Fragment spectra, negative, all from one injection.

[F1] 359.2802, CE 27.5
m/z 359.280  100% "C20H39O5- (precursor)"; 75.009  45% "C2H3O3-"; 72.993  32% "C2HO3-"; 59.014  3% "C2H3O2-".
Call: Ion C20H39O5-; neutral C20H40O5, RDBE 1; structure open.

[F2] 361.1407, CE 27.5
m/z 343.130  100% "C18H19N2O5-"; 189.043  68% "C10H7NO3-•"; 160.040  54% "C9H6NO2-"; 311.104  38% "C17H15N2O4-"; 361.140  33% "C18H21N2O6- (precursor)"; 267.114  30% "C16H15N2O2-"; 161.048  26% "C9H7NO2-•"; 331.130  22% "C17H19N2O5-"; 221.069  18%; 145.053  18% "C9H7NO-•"; 329.114  17% "C17H17N2O5-"; 255.114  16% "C15H15N2O2-"; 193.038  16% "C9H7NO4-•"; 122.061  15% "C7H8NO-"; 221.034  15% "C10H7NO5-•"; 299.104  14% "C16H15N2O4-"; 344.133  12%; 176.035  10% "C9H6NO3-"; 177.043  10%; 146.061  8% "C9H8NO-"; 253.059  8%; 190.049  6%; 144.046  6% "C9H6NO-"; 243.114  6% "C14H15N2O2-"; 110.061  5% "C6H8NO-"; 159.033  5%; 312.107  5%; 188.035  4% "C10H6NO3-"; 285.125  4% "C16H17N2O3-".
Call: Ion C18H21N2O6-, likely [M-H]- of C18H22N2O6; structure open. (p = 0.93).

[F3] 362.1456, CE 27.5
m/z 59.014  100% "C2H3O2-"; 140.072  97% "C7H10NO2-"; 163.040  11% "C9H7O3-"; 119.050  7% "C8H7O-"; 71.014  4% "C3H3O2-"; 191.056  4% "C7H11O6-".
Call: Ion formula C15H24NO9-; adduct and structure open. (p = 0.95).

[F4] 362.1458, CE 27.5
m/z 61.988  100%; 319.146  8%; 180.070  7%; 319.193  7%; 59.014  5% "C2H3O2-".
Call: Best ion formula, uncertain: C15H24NO9-. (p = 0.68).

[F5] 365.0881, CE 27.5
m/z 133.030  100% "C8H5O2-"; 177.019  52% "C9H5O4-"; 59.014  20% "C2H3O2-"; 105.035  16% "C7H5O-"; 135.045  9% "C8H7O2-"; 191.056  5% "C7H11O6-"; 95.050  4% "C6H7O-"; 93.035  4% "C6H5O-".
Call: Ion C17H17O9-, likely [M-H]- of C17H18O9; structure open. (p = 0.94).
Structure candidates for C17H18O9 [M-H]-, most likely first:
- 11% COC(=O)C1(O)CC(O)C(O)C(OC(=O)C=CC2=CC(=O)C(=O)C=C2)C1 (in silico)
- 89% something else

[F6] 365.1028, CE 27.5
m/z 333.077  100% "C20H13O5-"; 305.082  26% "C19H13O4-"; 249.056  14% "C16H9O3-"; 245.061  12% "C17H9O2-"; 246.068  12% "C17H10O2-•"; 334.080  11%; 277.087  6% "C18H13O3-"; 273.056  5%; 59.014  5% "C2H3O2-"; 365.102  5% "C21H17O6- (precursor)"; 250.062  5%; 304.073  5%; 68.998  5% "C3HO2-"; 274.063  4%; 277.051  4% "C17H9O4-"; 217.066  4% "C16H9O-"; 336.064  4%.
Call: Ion formula C21H17O6-; adduct and structure open. (p = 1.00).

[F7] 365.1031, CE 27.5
m/z 333.077  100% "C20H13O5-"; 305.082  27% "C19H13O4-"; 249.056  15% "C16H9O3-"; 334.081  15%; 246.069  12% "C17H10O2-•"; 245.060  12% "C17H9O2-"; 59.014  6% "C2H3O2-"; 68.998  6% "C3HO2-"; 277.087  6% "C18H13O3-"; 250.063  5%; 274.063  5%; 365.102  5% "C21H17O6- (precursor)"; 337.109  4% "C20H17O5-"; 304.074  4%.
Call: Ion formula C21H17O6-; adduct and structure open. (p = 1.00).

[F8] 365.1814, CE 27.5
m/z 365.181  100% "C16H29O9- (precursor)"; 173.118  29% "C9H17O3-"; 335.171  28% "C15H27O8-"; 59.014  15% "C2H3O2-"; 71.014  13% "C3H3O2-"; 101.024  11% "C4H5O3-"; 347.171  10%; 73.029  9% "C3H5O2-"; 85.029  7% "C4H5O2-"; 186.056  6%; 201.113  5% "C10H17O4-"; 113.024  5% "C5H5O3-"; 116.050  3%; 83.014  3% "C4H3O2-"; 317.162  3% "C15H25O7-"; 89.024  3% "C3H5O3-"; 101.061  3% "C5H9O2-"; 127.113  3% "C8H15O-"; 185.118  2% "C10H17O3-"; 336.175  2%; 174.121  2%; 55.019  2% "C3H3O-"; 87.009  2% "C3H3O3-"; 96.960  2%; 155.107  2% "C9H15O2-"; 72.993  1% "C2HO3-"; 119.035  1% "C4H7O4-"; 191.056  1% "C7H11O6-"; 203.128  1%; 95.014  1% "C5H3O2-"; 111.009  1% "C5H3O3-"; 348.172  1%.
Call: Ion C16H29O9-, likely [M-H]- of C16H30O9; structure open. (p = 0.99).
Structure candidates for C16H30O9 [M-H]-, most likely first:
- 13% CC(CCCC(CO)C(=O)O)CCOC1OC(CO)C(O)C(O)C1O (in silico)
- 6% CC(C)(COC1OC(CO)C(O)C(O)C1O)C(O)C(=O)CCCCO
- 4% 7-Methyl-3-methylene-1,2,6,7-octanetetrol 2-glucoside, C=C(CCC(O)C(C)(C)O)C(CO)OC1OC(CO)C(O)C(O)C1O
- 77% something else

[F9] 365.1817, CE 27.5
m/z 365.182  100% "C16H29O9- (precursor)"; 101.025  11% "C4H5O3-"; 59.014  10% "C2H3O2-"; 71.014  9% "C3H3O2-"; 85.029  5% "C4H5O2-"; 203.128  5%; 61.988  4%; 113.024  4% "C5H5O3-"; 73.030  3% "C3H5O2-"; 83.014  3% "C4H3O2-"; 191.056  3% "C7H11O6-"; 89.025  2% "C3H5O3-"; 133.030  2% "C8H5O2-"; 157.123  2% "C9H17O2-"; 87.009  1% "C3H3O3-"; 93.035  1% "C6H5O-"; 99.009  1% "C4H3O3-"; 55.019  1% "C3H3O-"; 57.034  1% "C3H5O-"; 161.045  1% "C6H9O5-"; 201.114  1% "C10H17O4-"; 95.014  1% "C5H3O2-"; 173.045  1% "C7H9O5-"; 72.993  1% "C2HO3-"; 185.118  1% "C10H17O3-"; 303.135  1%; 177.019  1%; 58.006  1%; 75.009  1% "C2H3O3-"; 135.045  1% "C8H7O2-"; 125.025  1% "C6H5O3-"; 132.045  1%; 159.030  1% "C6H7O5-"; 161.024  1% "C9H5O3-"; 227.128  1% "C12H19O4-"; 234.763  1%.
Call: Ion formula C16H29O9-; adduct and structure open. (p = 1.00).

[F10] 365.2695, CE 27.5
m/z 365.270  100% "C22H37O4- (precursor)"; 279.197  17% "C17H27O3-"; 347.259  6% "C22H35O3-"; 59.014  2% "C2H3O2-"; 85.066  2% "C5H9O-"; 199.134  2% "C11H19O3-"; 280.200  2%; 201.026  1%; 363.252  1%.
Call: Ion formula C22H37O4-; adduct and structure open. (p = 1.00).

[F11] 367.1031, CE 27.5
m/z 191.056  100% "C7H11O6- quinate"; 173.046  43% "C7H9O5-"; 93.035  39% "C6H5O-"; 134.037  17% "C8H6O2-•"; 193.050  11% "C10H9O4-"; 87.009  8% "C3H3O3-"; 67.019  7% "C4H3O-"; 367.103  7% "C17H19O9- (precursor)"; 111.045  6% "C6H7O2-"; 85.030  6% "C4H5O2-".
Call: C17H20O9, seen as [M-H]-. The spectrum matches 3-O-Feruloylquinic acid, COc1cc(C=CC(=O)OC2CC(O)(C(=O)O)CC(O)C2O)ccc1O (MSI level 2). Belongs to Organic oxygen compounds / Organooxygen compounds.

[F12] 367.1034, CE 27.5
m/z 93.035  100% "C6H5O-"; 173.046  70% "C7H9O5-"; 367.103  51% "C17H19O9- (precursor)"; 134.037  29% "C8H6O2-•"; 87.009  23% "C3H3O3-"; 111.045  17% "C6H7O2-"; 67.019  14% "C4H3O-"; 193.051  12% "C10H9O4-"; 60.993  7% "CHO3-"; 191.057  6% "C7H11O6-"; 59.014  6% "C2H3O2-"; 69.035  5% "C4H5O-"; 71.014  5% "C3H3O2-"; 155.035  4% "C7H7O4-".
Call: [M-H]- of C17H20O9: 3-O-Feruloylquinic acid, COc1cc(C=CC(=O)OC2CC(O)(C(=O)O)CC(O)C2O)ccc1O, or an isomer much like it. Likely class: Organooxygen compounds. (p = 0.90).
Structure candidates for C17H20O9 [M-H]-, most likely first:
- 20% 4-Feruloylquinic acid, COc1cc(C=CC(=O)OC2C(O)CC(O)(C(=O)O)CC2O)ccc1O
- 10% 3-O-Feruloylquinic acid, COc1cc(C=CC(=O)OC2CC(O)(C(=O)O)CC(O)C2O)ccc1O
- 10% COc1ccc(C=CC(=O)OC2C(O)CC(O)(C(=O)O)CC2O)cc1O
- 60% something else

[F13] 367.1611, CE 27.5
m/z 367.161  100% "C15H27O10- (precursor)"; 235.119  95% "C10H19O6-"; 101.025  55% "C4H5O3-"; 71.014  51% "C3H3O2-"; 59.014  36% "C2H3O2-"; 73.030  28% "C3H5O2-"; 85.030  24% "C4H5O2-"; 113.025  22% "C5H5O3-"; 161.046  21% "C6H9O5-"; 89.024  13% "C3H5O3-"; 99.009  11% "C4H3O3-"; 83.014  11% "C4H3O2-"; 55.019  7%; 191.056  5% "C7H11O6-"; 61.988  5%; 159.030  5% "C6H7O5-"; 95.014  5% "C5H3O2-"; 236.122  5%; 87.009  4% "C3H3O3-"; 131.035  4% "C5H7O4-".
Call: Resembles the [M-H]- spectrum of 1-Octen-3-yl primeveroside (C=CC(CCCCC)OC1OC(COC2OCC(O)C(O)C2O)C(O)C(O)C1O, m/z 421.2079); the precursor differs by -C4H6. 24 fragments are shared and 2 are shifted. That gives C15H28O10 ([M-H]-).

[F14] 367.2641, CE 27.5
m/z 367.264  100% "C25H35O2- (precursor)"; 149.097  73% "C10H13O-"; 205.160  73% "C14H21O-"; 206.163  5%; 150.101  4%.
Call: Ion C25H35O2-, likely [M-H]- of C25H36O2; structure open. Likely class: Benzene and substituted derivatives. (p = 1.00).
Structure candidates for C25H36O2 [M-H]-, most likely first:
- 18% CC(C)(C)CC(C)(C)c1ccc(O)c(Cc2cc(C(C)(C)C)ccc2O)c1 (in silico)
- 4% CC(C)(C)c1cc(Cc2cccc(C(C)(C)C)c2O)c(O)c(C(C)(C)C)c1
- 3% CC(C)(C)c1ccc(O)c(Cc2cc(C(C)(C)C)cc(C(C)(C)C)c2O)c1 (in silico)
- 75% something else

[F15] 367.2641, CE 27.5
m/z 367.264  100% "C25H35O2- (precursor)"; 149.097  73% "C10H13O-"; 205.160  44% "C14H21O-"; 133.066  8% "C9H9O-"; 295.169  4%; 150.101  4%; 206.163  3%.
Call: Ion C25H35O2-, likely [M-H]- of C25H36O2; structure open. Likely class: Benzene and substituted derivatives. (p = 1.00).
Structure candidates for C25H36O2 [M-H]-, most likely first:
- 18% CC(C)(C)CC(C)(C)c1ccc(O)c(Cc2cc(C(C)(C)C)ccc2O)c1 (in silico)
- 4% CC(C)(C)c1cc(Cc2cccc(C(C)(C)C)c2O)c(O)c(C(C)(C)C)c1
- 3% CC(C)(C)c1ccc(O)c(Cc2cc(C(C)(C)C)cc(C(C)(C)C)c2O)c1 (in silico)
- 75% something else

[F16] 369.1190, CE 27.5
m/z 69.035  100% "C4H5O-"; 185.009  61% "C7H5O6-"; 99.009  26% "C4H3O3-"; 369.120  20% "C17H21O9- (precursor)"; 97.029  17% "C5H5O2-"; 141.019  12% "C6H5O4-"; 55.019  5% "C3H3O-"; 79.019  4% "C5H3O-".
Call: Ion C17H21O9-, likely [M-H]- of C17H22O9; structure open. (p = 0.99).

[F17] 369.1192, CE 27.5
m/z 69.035  100% "C4H5O-"; 185.009  52% "C7H5O6-"; 205.051  46% "C11H9O4-"; 99.009  29% "C4H3O3-"; 145.030  20% "C9H5O2-"; 369.118  18% "C17H21O9- (precursor)"; 97.029  18% "C5H5O2-"; 141.020  8% "C6H5O4-"; 119.050  5% "C8H7O-"; 96.960  5%; 191.056  5% "C7H11O6-"; 68.998  4% "C3HO2-"; 55.019  4% "C3H3O-".
Call: Ion C17H21O9-, likely [M-H]- of C17H22O9; structure open. (p = 0.95).

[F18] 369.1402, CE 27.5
m/z 369.140  100% "C14H25O11- (precursor)"; 237.098  87% "C9H17O7-"; 101.024  60% "C4H5O3-"; 71.014  55% "C3H3O2-"; 59.014  37% "C2H3O2-"; 161.046  36% "C6H9O5-"; 85.030  29% "C4H5O2-"; 73.029  26% "C3H5O2-"; 113.025  24% "C5H5O3-"; 89.024  20% "C3H5O3-"; 99.009  13% "C4H3O3-"; 83.014  11% "C4H3O2-"; 125.025  7% "C6H5O3-"; 233.067  5% "C9H13O7-"; 191.056  5% "C7H11O6-"; 159.030  5% "C6H7O5-"; 149.045  5% "C5H9O5-"; 143.035  5% "C6H7O4-"; 238.101  5%; 87.009  4% "C3H3O3-"; 131.035  4% "C5H7O4-"; 95.014  4% "C5H3O2-"; 55.019  4% "C3H3O-".
Call: Ion formula C14H25O11-; adduct and structure open. (p = 1.00).

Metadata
Organism listed for the study: Gardenia jasminoides
Mass spectrometer: Q Exactive
Project: Reference metabolome of Gardenia jasminoides, several tissues, redundant spectra removed
